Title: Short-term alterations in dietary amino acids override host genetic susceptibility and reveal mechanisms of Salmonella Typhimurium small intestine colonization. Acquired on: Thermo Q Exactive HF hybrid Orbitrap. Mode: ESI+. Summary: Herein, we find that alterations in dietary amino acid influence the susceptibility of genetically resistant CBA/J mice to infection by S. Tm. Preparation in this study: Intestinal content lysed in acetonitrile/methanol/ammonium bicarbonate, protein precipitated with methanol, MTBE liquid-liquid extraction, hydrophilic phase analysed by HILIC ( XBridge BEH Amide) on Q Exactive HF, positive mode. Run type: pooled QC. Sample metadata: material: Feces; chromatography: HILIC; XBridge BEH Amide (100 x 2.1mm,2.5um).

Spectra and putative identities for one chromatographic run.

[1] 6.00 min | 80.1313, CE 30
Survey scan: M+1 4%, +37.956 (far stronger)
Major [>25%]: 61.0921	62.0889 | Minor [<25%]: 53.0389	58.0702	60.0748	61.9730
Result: No annotation.

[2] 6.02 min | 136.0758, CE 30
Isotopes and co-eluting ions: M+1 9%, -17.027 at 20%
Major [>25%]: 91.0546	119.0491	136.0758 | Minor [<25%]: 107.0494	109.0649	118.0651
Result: Composition C8H10NO+; not identified further. May be an in-source fragment. Confidence 1.00.
Assigned peaks: 136.0758 C8H10NO+ (precursor); 119.0491 C8H7O+ loss of NH3; 118.0651 C8H8N+ loss of H2O; 91.0546 C7H7+ loss of CH3NO

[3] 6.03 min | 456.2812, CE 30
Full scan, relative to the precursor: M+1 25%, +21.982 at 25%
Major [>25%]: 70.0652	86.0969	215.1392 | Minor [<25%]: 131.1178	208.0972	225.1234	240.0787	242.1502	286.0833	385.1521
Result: C21H38N5O6+; most likely C21H37N5O6 as [M+H]+. No structure assigned. Class: Polypeptides. Confidence 0.97.
Assigned peaks: 242.1502 C11H20N3O3+; 225.1234 C11H17N2O3+; 215.1392 C10H19N2O3+; 131.1178 C6H15N2O+; 86.0969 C5H12N+; 70.0652 C4H8N+
Ranked candidates for C21H37N5O6 [M+H]+: CCC(C)C(N)C(=O)NC(CCC(N)=O)C(=O)N1CCCC1C(=O)NC(C(=O)O)C(C)C (in silico) 0.18; none of these 0.82

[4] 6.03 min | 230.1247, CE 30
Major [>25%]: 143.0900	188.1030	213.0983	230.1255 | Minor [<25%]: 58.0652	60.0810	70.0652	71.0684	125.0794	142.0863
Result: Composition C8H16N5O3+; not identified further. Confidence 0.95.
Assigned peaks: 230.1255 C8H16N5O3+ (precursor); 213.0983 C8H13N4O3+ loss of NH3; 188.1030 C7H14N3O3+ loss of CH2N2; 70.0652 C4H8N+; 60.0810 C3H10N+; 58.0652 C3H8N+

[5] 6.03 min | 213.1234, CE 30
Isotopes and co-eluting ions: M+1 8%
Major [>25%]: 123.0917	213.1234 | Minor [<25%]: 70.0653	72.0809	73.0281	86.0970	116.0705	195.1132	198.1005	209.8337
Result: Composition C10H17N2O3+; not identified further. Confidence 0.96.
Assigned peaks: 213.1234 C10H17N2O3+ (precursor); 123.0917 C7H11N2+ loss of C3H6O3; 86.0970 C5H12N+; 70.0653 C4H8N+

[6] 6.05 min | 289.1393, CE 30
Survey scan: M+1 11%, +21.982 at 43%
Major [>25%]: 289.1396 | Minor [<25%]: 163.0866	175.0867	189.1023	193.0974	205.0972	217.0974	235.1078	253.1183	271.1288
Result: C12H21N2O6+; most likely C12H20N2O6 as [M+H]+. No structure assigned. Class: Diazines. Confidence 0.97.
Assigned peaks: 289.1396 C12H21N2O6+ (precursor); 271.1288 C12H19N2O5+ loss of H2O; 253.1183 C12H17N2O4+ loss of 2 H2O; 235.1078 C12H15N2O3+ loss of 3 H2O; 217.0974 C12H13N2O2+ loss of H8O4; 205.0972 C11H13N2O2+ loss of CH8O4; 193.0974 C10H13N2O2+ loss of C2H8O4; 189.1023 C11H13N2O+; 175.0867 C10H11N2O+; 163.0866 C9H11N2O+
Ranked candidates for C12H20N2O6 [M+H]+: 4-[6-(2,3,4-trihydroxybutyl)pyrazin-2-yl]butane-1,2,3-triol, OCC(O)C(O)Cc1cncc(CC(O)C(O)CO)n1 0.09; 4-[5-(2,3,4-trihydroxybutyl)pyrazin-2-yl]butane-1,2,3-triol, OCC(O)C(O)Cc1cnc(CC(O)C(O)CO)cn1 (in silico) 0.06; none of these 0.85

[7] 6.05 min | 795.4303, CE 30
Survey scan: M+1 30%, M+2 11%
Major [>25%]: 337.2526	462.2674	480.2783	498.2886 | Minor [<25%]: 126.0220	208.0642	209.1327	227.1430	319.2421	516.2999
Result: Unknown.

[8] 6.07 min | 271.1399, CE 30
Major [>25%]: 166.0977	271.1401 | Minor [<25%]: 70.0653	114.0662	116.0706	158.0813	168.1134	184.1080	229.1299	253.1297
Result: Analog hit: N(delta)-(5-Methyl-4-oxo-2-imidazolin-2-yl)ornithine | CC1N=C(NCCCC(N)C(=O)O)NC1=O | [M+H]+ | delta +42.0106 | +C2H2O. Formula C11H18N4O4, [M+H]+. Treat the relationship as a lead only.
Assigned peaks: 271.1401 C11H19N4O4+ (precursor); 253.1297 C11H17N4O3+ loss of H2O; 184.1080 C8H14N3O2+ loss of C3H5NO2; 168.1134 C8H14N3O+; 166.0977 C8H12N3O+; 158.0813 C7H12NO3+; 116.0706 C5H10NO2+; 114.0662 C4H8N3O+; 70.0653 C4H8N+

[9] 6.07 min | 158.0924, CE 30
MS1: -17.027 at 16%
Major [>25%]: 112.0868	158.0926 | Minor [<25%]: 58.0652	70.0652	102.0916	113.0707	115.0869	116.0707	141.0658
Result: C6H12N3O2+; most likely C6H11N3O2 as [M+H]+. No structure assigned. Class: Carboxylic acids and derivatives. Confidence 0.97.
Assigned peaks: 158.0926 C6H12N3O2+ (precursor); 141.0658 C6H9N2O2+ loss of NH3; 115.0869 C5H11N2O+ loss of HNCO; 113.0707 C5H9N2O+ loss of CH3NO; 112.0868 C5H10N3+ loss of CH2O2; 70.0652 C4H8N+ loss of C2H4N2O2
Ranked candidates for C6H11N3O2 [M+H]+: 2-amino-5-(cyanoamino)pentanoic acid, N#CNCCCC(N)C(=O)O 0.30; NC1=NCCCC(C(=O)O)N1 0.23; 2-amino-2-(propyliminomethylimino)acetic acid, CCCN=CN=C(N)C(=O)O 0.04; none of these 0.43

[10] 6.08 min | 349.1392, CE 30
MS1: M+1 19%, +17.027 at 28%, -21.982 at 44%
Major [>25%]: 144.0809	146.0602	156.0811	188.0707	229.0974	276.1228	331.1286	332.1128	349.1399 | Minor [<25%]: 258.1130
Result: Composition C17H21N2O6+; not identified further. Confidence 1.00.
Assigned peaks: 349.1399 C17H21N2O6+ (precursor); 332.1128 C17H18NO6+ loss of NH3; 331.1286 C17H19N2O5+ loss of H2O; 276.1228 C15H18NO4+ loss of C2H3NO2; 258.1130 C15H16NO3+ loss of C2H5NO3; 229.0974 C13H13N2O2+; 188.0707 C11H10NO2+; 156.0811 C11H10N+; 146.0602 C9H8NO+; 144.0809 C10H10N+

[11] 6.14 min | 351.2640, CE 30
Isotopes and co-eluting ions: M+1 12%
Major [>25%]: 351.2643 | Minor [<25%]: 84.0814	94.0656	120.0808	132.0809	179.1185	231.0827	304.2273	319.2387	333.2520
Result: Tentative composition C20H35N2O3+. Confidence 0.59.
Assigned peaks: 351.2643 C20H35N2O3+ (precursor); 319.2387 C19H31N2O2+ loss of CH4O; 304.2273 C19H30NO2+ loss of CH5NO; 179.1185 C10H15N2O+; 132.0809 C9H10N+; 120.0808 C8H10N+; 94.0656 C6H8N+; 84.0814 C5H10N+

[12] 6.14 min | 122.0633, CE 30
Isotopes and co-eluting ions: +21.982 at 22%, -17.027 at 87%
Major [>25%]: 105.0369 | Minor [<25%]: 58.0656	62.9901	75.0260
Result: Composition C4H12NOS+; not identified further. Confidence 1.00.
Assigned peaks: 105.0369 C4H9OS+ loss of NH3; 62.9901 CH3OS+ loss of C3H9N

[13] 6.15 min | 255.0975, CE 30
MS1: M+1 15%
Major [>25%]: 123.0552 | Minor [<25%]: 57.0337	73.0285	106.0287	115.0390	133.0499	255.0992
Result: C11H15N2O5, seen as [M]+. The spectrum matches Nicotinamide riboside, NC(=O)c1ccc[n+](C2OC(CO)C(O)C2O)c1 (MSI level 2). Isomers are not excluded. Belongs to Organic oxygen compounds / Organooxygen compounds.
Assigned peaks: 255.0992 C11H15N2O5+ (precursor); 133.0499 C5H9O4+ from *C1OC(CO)C(O)C1O; 123.0552 C6H7N2O+; 115.0390 C5H7O3+; 73.0285 C3H5O2+; 57.0337 C3H5O+

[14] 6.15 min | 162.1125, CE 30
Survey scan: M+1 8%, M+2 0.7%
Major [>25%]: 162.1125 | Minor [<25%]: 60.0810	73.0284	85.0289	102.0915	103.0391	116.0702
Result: Composition C7H16NO3+; not identified further. Confidence 1.00.
Assigned peaks: 162.1125 C7H16NO3+ (precursor); 116.0702 C5H10NO2+ loss of C2H6O; 103.0391 C4H7O3+ loss of C3H9N; 102.0915 C5H12NO+ loss of C2H4O2; 85.0289 C4H5O2+ loss of C3H11NO; 73.0284 C3H5O2+ loss of C4H11NO; 60.0810 C3H10N+

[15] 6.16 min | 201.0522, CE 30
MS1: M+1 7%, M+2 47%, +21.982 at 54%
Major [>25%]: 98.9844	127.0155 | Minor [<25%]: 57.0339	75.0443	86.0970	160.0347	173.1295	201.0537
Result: C5H14O6P+; most likely C5H13O6P as [M+H]+. No structure assigned. Confidence 0.99.
Assigned peaks: 201.0537 C5H14O6P+ (precursor); 127.0155 C2H8O4P+ loss of C3H6O2; 98.9844 H4O4P+
Ranked candidates for C5H13O6P [M+H]+: 2,3-dihydroxypropyl ethyl hydrogen phosphate, CCOP(=O)(O)OCC(O)CO 0.39; 1,3-dihydroxypropan-2-yl ethyl hydrogen phosphate, CCOP(=O)(O)OC(CO)CO 0.19; none of these 0.42

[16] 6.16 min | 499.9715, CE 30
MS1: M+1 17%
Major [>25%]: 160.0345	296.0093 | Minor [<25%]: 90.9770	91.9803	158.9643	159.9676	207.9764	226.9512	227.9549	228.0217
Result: No annotation.

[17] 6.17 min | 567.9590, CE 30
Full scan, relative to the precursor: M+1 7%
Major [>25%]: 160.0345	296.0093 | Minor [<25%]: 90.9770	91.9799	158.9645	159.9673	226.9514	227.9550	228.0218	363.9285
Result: No annotation.

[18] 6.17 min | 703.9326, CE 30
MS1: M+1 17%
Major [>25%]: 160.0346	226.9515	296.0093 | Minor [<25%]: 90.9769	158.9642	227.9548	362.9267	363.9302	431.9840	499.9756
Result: Not annotated.

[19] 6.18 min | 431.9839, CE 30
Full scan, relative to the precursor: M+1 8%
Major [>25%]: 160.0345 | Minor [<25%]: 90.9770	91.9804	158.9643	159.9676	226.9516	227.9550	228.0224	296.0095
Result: Not annotated.

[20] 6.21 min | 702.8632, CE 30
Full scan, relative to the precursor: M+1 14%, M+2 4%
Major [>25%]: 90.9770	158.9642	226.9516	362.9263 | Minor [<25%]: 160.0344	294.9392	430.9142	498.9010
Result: Unassigned.

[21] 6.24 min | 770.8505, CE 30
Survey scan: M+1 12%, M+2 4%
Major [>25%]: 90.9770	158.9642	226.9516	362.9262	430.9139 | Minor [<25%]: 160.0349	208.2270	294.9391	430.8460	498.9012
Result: Not annotated.

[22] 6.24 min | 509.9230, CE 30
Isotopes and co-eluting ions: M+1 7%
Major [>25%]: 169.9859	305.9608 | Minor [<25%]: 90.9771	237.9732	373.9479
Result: Unknown.

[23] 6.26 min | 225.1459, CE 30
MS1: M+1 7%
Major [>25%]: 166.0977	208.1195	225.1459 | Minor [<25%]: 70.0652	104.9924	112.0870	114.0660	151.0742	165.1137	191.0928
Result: C9H17N6O+; most likely C9H16N6O as [M+H]+. No structure assigned. Confidence 0.94.
Assigned peaks: 225.1459 C9H17N6O+ (precursor); 208.1195 C9H14N5O+ loss of NH3; 166.0977 C8H12N3O+ loss of CH5N3; 165.1137 C8H13N4+ loss of CH4N2O; 114.0660 C4H8N3O+; 112.0870 C5H10N3+; 70.0652 C4H8N+
Ranked candidates for C9H16N6O [M+H]+: 12,12-Dideoxydecarbamoylsaxitoxin, N=C1NC2C(CO)NC(=N)N3CCCC23N1 0.10; CC1NC(=N)N2CCC(O)C23NC(=N)NC13 0.07; CN1C(=N)NC(=O)C1=CCCCNC(=N)N (in silico) 0.05; none of these 0.78

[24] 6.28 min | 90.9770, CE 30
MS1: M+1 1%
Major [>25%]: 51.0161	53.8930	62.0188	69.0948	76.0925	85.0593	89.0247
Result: No annotation.

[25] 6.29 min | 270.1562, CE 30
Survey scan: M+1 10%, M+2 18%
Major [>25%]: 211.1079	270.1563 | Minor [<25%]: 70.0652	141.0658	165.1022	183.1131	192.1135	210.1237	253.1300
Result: C11H20N5O3+; most likely C11H19N5O3 as [M+H]+. No structure assigned. Confidence 0.99.
Assigned peaks: 270.1563 C11H20N5O3+ (precursor); 253.1300 C11H17N4O3+ loss of NH3; 211.1079 C10H15N2O3+ loss of CH5N3; 210.1237 C10H16N3O2+ loss of CH4N2O

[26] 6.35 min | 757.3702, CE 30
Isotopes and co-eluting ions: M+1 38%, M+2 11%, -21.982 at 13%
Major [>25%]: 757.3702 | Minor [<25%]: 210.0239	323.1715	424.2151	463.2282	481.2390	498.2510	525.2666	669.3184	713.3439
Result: Formula C36H49FN8O9 ([M+H]+), rings plus double bonds: 16. No structure assigned.
Assigned peaks: 757.3702 C36H50FN8O9+ (precursor); 669.3184 C34H44FN5O8+•; 323.1715 C15H23N4O4+; 210.0239 C5H8NO8+

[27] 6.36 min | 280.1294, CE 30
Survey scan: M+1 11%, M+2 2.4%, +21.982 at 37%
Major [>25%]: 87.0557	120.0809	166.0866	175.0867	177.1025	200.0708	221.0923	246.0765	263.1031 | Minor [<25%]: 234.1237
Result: Level 2: asparaginyl-phenylalanine | C13H17N3O4 | [M+H]+ | c1cccc(CC(NC(=O)C(N)CC(N)=O)C(=O)O)c1. Belongs to Organic acids and derivatives / Carboxylic acids and derivatives.
Assigned peaks: 263.1031 C13H15N2O4+ loss of NH3; 234.1237 C12H16N3O2+ loss of CH2O2; 221.0923 C11H13N2O3+ from *C(N)C(=O)NC(Cc1ccccc1)C(=O)O; 200.0708 C12H10NO2+ loss of CH8N2O2; 177.1025 C10H13N2O+; 175.0867 C10H11N2O+; 166.0866 C9H12NO2+ from *NC(Cc1ccccc1)C(=O)O; 120.0809 C8H10N+ phenylalanine immonium; 87.0557 C3H7N2O+

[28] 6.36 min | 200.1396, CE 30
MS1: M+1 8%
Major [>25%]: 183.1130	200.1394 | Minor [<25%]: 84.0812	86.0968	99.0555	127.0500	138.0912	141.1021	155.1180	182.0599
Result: Composition C9H18N3O2+; not identified further. Confidence 1.00.
Assigned peaks: 200.1394 C9H18N3O2+ (precursor); 183.1130 C9H15N2O2+ loss of NH3; 155.1180 C8H15N2O+ loss of CH3NO; 127.0500 C5H7N2O2+ loss of C4H11N; 99.0555 C4H7N2O+; 86.0968 C5H12N+; 84.0812 C5H10N+

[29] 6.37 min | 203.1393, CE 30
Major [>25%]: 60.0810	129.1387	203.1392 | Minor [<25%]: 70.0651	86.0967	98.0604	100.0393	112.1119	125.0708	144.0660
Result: Composition C9H19N2O3+; not identified further. Class: Carboxylic acids and derivatives. Confidence 0.97.
Assigned peaks: 203.1392 C9H19N2O3+ (precursor); 144.0660 C6H10NO3+ loss of C3H9N; 129.1387 C7H17N2+ loss of C2H2O3; 125.0708 C6H9N2O+ loss of C3H10O2; 112.1119 C7H14N+ loss of C2H5NO3; 100.0393 C4H6NO2+; 98.0604 C5H8NO+; 86.0967 C5H12N+; 70.0651 C4H8N+; 60.0810 C3H10N+

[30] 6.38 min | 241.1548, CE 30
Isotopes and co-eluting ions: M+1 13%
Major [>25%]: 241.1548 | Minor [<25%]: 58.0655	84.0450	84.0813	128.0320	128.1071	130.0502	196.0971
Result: Composition C12H21N2O3+; not identified further. Confidence 0.98.
Assigned peaks: 241.1548 C12H21N2O3+ (precursor); 196.0971 C10H14NO3+ loss of C2H7N; 130.0502 C5H8NO3+; 128.1071 C7H14NO+; 84.0813 C5H10N+; 84.0450 C4H6NO+; 58.0655 C3H8N+

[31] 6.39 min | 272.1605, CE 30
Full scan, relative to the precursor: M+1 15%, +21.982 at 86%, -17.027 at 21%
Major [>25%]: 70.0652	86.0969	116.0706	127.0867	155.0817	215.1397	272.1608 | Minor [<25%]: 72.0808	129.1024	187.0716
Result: Composition C12H22N3O4+; not identified further. Class: Polypeptides. Confidence 1.00.
Assigned peaks: 272.1608 C12H22N3O4+ (precursor); 215.1397 C10H19N2O3+ loss of C2H3NO; 187.0716 C7H11N2O4+ loss of C5H11N; 155.0817 C7H11N2O2+; 129.1024 C6H13N2O+; 127.0867 C6H11N2O+; 116.0706 C5H10NO2+; 86.0969 C5H12N+; 72.0808 C4H10N+; 70.0652 C4H8N+

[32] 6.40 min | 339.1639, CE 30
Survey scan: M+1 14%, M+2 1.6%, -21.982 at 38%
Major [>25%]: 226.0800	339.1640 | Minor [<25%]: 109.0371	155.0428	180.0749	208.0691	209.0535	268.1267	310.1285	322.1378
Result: C13H24N4NaO5+; most likely C13H24N4O5 as [M+Na]+. No structure assigned. Confidence 1.00.
Assigned peaks: 339.1640 C13H24N4NaO5+ (precursor); 268.1267 C10H19N3NaO4+ loss of C3H5NO; 226.0800 C7H13N3NaO4+; 209.0535 C7H10N2NaO4+; 208.0691 C7H11N3NaO3+; 155.0428 C4H8N2NaO3+

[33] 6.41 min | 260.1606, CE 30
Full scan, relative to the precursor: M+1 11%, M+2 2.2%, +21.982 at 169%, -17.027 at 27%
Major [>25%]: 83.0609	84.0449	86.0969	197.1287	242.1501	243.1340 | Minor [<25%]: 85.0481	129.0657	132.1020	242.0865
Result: C11H22N3O4+; most likely C11H21N3O4 as [M+H]+. No structure assigned. Class: Carboxylic acids and derivatives. Confidence 0.96.
Assigned peaks: 243.1340 C11H19N2O4+ loss of NH3; 242.1501 C11H20N3O3+ loss of H2O; 197.1287 C10H17N2O2+ loss of CH5NO2; 132.1020 C6H14NO2+; 129.0657 C5H9N2O2+; 86.0969 C5H12N+; 84.0449 C4H6NO+; 83.0609 C4H7N2+
Ranked candidates for C11H21N3O4 [M+H]+: Gln-Ile, CCC(C)C(NC(=O)C(N)CCC(N)=O)C(=O)O 0.10; Gln-Leu, CC(C)CC(NC(=O)C(N)CCC(N)=O)C(=O)O 0.06; none of these 0.84

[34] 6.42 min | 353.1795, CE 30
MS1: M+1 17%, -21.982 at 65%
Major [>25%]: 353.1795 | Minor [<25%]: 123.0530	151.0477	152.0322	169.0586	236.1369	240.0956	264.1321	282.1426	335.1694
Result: C14H26N4NaO5+; most likely C14H26N4O5 as [M+Na]+. No structure assigned. Confidence 0.99.
Assigned peaks: 353.1795 C14H26N4NaO5+ (precursor); 335.1694 C14H24N4NaO4+ loss of H2O; 282.1426 C11H21N3NaO4+ loss of C3H5NO; 264.1321 C11H19N3NaO3+ loss of C3H7NO2; 240.0956 C8H15N3NaO4+; 236.1369 C10H19N3NaO2+; 169.0586 C5H10N2NaO3+; 152.0322 C5H7NNaO3+; 151.0477 C5H8N2NaO2+; 123.0530 C4H8N2NaO+

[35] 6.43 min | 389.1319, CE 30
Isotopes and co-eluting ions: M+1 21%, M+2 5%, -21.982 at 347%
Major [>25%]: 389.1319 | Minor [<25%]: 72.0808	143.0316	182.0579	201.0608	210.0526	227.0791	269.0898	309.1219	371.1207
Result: C17H22N2NaO7+; most likely C17H22N2O7 as [M+Na]+. No structure assigned. Confidence 0.96.
Assigned peaks: 389.1319 C17H22N2NaO7+ (precursor); 371.1207 C17H20N2NaO6+ loss of H2O; 309.1219 C16H18N2NaO3+ loss of CH4O4; 269.0898 C13H14N2NaO3+; 227.0791 C11H12N2NaO2+; 210.0526 C11H9NNaO2+; 182.0579 C10H9NNaO+; 143.0316 C4H8NaO4+; 72.0808 C4H10N+
Ranked candidates for C17H22N2O7 [M+Na]+: O=CC(NC(Cc1c[nH]c2ccccc12)C(=O)O)C(O)C(O)C(O)CO (in silico) 0.12; O=C(O)C(CC1=C2C=CC=CC2N=C1)NCC1(O)OCC(O)C(O)C1O 0.10; O=C(O)C(Cc1c[nH]c2ccccc12)NCC(=O)C(O)C(O)C(O)CO 0.03; none of these 0.75

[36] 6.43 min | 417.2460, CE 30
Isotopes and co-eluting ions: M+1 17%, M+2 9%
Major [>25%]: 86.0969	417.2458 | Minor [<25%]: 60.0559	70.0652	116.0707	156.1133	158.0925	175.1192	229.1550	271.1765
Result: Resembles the [M+H]+ spectrum of isoleucylarginine (CCC(C)C(N)C(=O)NC(CCCN=C(N)N)C(=O)O, m/z 288.2030); the precursor differs by +C5H7NO3. That gives C17H32N6O6 ([M+H]+). Probably a glutamyl residue added; the site is not known. The link is tentative.
Assigned peaks: 417.2458 C17H33N6O6+ (precursor); 229.1550 C11H21N2O3+; 175.1192 C6H15N4O2+; 158.0925 C6H12N3O2+; 156.1133 C7H14N3O+; 116.0707 C5H10NO2+; 86.0969 C5H12N+; 70.0652 C4H8N+

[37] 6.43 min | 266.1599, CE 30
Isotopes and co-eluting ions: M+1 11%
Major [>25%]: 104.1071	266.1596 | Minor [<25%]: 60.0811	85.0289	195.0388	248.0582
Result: Composition C11H24NO6+; not identified further. Confidence 0.99.
Assigned peaks: 266.1596 C11H24NO6+ (precursor); 104.1071 C5H14NO+

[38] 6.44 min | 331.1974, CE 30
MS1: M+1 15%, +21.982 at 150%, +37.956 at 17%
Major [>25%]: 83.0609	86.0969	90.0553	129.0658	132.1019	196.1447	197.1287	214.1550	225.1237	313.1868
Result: C14H27N4O5+; most likely C14H26N4O5 as [M+H]+. No structure assigned. Confidence 0.97.
Assigned peaks: 313.1868 C14H25N4O4+ loss of H2O; 225.1237 C11H17N2O3+; 214.1550 C10H20N3O2+; 197.1287 C10H17N2O2+; 196.1447 C10H18N3O+; 132.1019 C6H14NO2+; 129.0658 C5H9N2O2+; 90.0553 C3H8NO2+; 86.0969 C5H12N+; 83.0609 C4H7N2+
Ranked candidates for C14H26N4O5 [M+H]+: Gln-Leu-Ala, CC(C)CC(NC(=O)C(N)CCC(N)=O)C(=O)NC(C)C(=O)O 0.19; none of these 0.81
